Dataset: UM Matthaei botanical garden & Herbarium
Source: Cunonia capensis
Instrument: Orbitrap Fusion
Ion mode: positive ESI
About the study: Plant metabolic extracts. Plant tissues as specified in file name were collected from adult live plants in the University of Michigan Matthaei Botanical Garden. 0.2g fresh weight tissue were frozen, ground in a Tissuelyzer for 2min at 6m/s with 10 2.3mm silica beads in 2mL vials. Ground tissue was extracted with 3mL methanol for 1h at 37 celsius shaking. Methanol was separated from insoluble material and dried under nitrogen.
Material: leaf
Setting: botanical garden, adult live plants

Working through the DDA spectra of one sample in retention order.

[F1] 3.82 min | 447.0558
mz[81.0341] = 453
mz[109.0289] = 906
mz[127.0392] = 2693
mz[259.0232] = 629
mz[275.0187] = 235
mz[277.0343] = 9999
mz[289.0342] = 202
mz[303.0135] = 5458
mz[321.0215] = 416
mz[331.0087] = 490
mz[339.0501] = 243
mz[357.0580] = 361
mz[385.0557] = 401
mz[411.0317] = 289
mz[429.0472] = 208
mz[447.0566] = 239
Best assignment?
Assigned ions: 277.0343 C13H9O7+, 259.0232 C13H7O6+, 109.0289 C6H5O2+. Composition C20H15O12+; not identified further. Likely class: Tannins.

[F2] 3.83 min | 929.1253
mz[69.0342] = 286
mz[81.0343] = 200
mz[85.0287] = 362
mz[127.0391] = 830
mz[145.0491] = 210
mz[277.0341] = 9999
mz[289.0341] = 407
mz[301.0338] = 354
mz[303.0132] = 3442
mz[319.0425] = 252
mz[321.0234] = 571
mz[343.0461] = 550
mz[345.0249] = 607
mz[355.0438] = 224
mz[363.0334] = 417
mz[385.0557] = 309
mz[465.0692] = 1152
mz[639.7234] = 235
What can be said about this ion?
Peaks explained: 345.0249 C16H9O9+, 321.0234 C14H9O9+, 277.0341 C13H9O7+. Composition C40H33O26+; not identified further. Likely class: Tannins.

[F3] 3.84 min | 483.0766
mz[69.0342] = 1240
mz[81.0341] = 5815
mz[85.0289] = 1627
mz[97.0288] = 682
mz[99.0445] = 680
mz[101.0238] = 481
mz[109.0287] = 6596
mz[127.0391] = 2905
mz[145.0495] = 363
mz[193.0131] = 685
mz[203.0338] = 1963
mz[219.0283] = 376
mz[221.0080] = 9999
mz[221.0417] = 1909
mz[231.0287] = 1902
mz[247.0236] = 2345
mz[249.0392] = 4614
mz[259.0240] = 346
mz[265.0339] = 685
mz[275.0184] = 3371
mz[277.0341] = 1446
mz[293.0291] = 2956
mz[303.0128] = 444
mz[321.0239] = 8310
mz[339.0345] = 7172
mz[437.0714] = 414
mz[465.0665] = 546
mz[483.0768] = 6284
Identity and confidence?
Peaks explained: 339.0345 C14H11O10+, 321.0239 C14H9O9+, 109.0287 C6H5O2+, 81.0341 C5H5O+. Composition C20H19O14+; not identified further.

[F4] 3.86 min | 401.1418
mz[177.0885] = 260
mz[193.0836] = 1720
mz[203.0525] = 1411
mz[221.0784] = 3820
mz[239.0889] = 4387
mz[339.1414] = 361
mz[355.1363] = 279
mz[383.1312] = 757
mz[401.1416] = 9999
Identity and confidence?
Fragments: 239.0889 C10H16NaO5+, 221.0784 C10H14NaO4+, 203.0525 C6H12NaO6+, 193.0836 C9H14NaO3+. Ion C16H26NaO10+, likely [M+Na]+ of C16H26O10; structure open.

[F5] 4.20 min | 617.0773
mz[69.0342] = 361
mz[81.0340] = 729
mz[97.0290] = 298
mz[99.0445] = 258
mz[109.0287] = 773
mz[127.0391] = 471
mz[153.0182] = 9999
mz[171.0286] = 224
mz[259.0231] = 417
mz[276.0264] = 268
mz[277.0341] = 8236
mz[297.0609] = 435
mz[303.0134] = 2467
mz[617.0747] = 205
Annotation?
Fragments: 277.0341 C13H9O7+, 153.0182 C7H5O4+, 109.0287 C6H5O2+. Composition C27H21O17+; not identified further. Likely class: Tannins.

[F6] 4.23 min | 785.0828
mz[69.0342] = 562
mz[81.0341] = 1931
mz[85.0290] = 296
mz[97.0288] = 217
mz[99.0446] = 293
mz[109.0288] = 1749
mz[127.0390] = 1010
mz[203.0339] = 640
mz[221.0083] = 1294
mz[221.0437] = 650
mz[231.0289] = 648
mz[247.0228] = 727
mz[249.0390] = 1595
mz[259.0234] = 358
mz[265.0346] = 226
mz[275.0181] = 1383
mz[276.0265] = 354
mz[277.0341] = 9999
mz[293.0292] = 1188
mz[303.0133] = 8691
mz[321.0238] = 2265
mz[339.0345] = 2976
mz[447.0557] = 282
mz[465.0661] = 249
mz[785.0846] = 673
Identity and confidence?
Main product ions: 339.0345 C14H11O10+, 277.0341 C13H9O7+. Composition C34H25O22+; not identified further.

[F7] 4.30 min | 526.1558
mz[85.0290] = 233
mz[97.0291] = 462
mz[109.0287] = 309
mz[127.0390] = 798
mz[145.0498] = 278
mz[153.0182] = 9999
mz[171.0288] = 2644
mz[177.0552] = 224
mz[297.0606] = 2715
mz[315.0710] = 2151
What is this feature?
Assigned ions: 315.0710 C13H15O9+, 297.0606 C13H13O8+, 171.0288 C7H7O5+, 153.0182 C7H5O4+. C23H24O13, seen as [M+NH4]+. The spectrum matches 5,8-dihydroxy-4-oxo-1,2,3,4-tetrahydro-1-naphthalenyl 6-o-(3,4,5-trihydroxybenzoyl)-beta-d-glucopyranoside, O=C(OCC1OC(OC2CCC(=O)c3c(O)ccc(O)c32)C(O)C(O)C1O)c1cc(O)c(O)c(O)c1 (MSI level 2). Stereochemistry is not determined. Belongs to Benzene and substituted derivatives.

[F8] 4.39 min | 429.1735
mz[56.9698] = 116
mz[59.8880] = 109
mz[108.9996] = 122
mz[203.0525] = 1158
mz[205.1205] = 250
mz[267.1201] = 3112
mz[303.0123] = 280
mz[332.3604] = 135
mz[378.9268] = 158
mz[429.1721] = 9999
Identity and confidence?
Peaks explained: 267.1201 C12H20NaO5+, 205.1205 C11H18NaO2+, 203.0525 C6H12NaO6+. Ion C18H30NaO10+, likely [M+Na]+ of C18H30O10; structure open.
Chance of each structure for C18H30O10 [M+Na]+: CC(CC=CCC(C)C(CC(=O)O)OC1OC(CO)C(O)C(O)C1O)C(=O)O, p=0.13 | something else, p=0.87
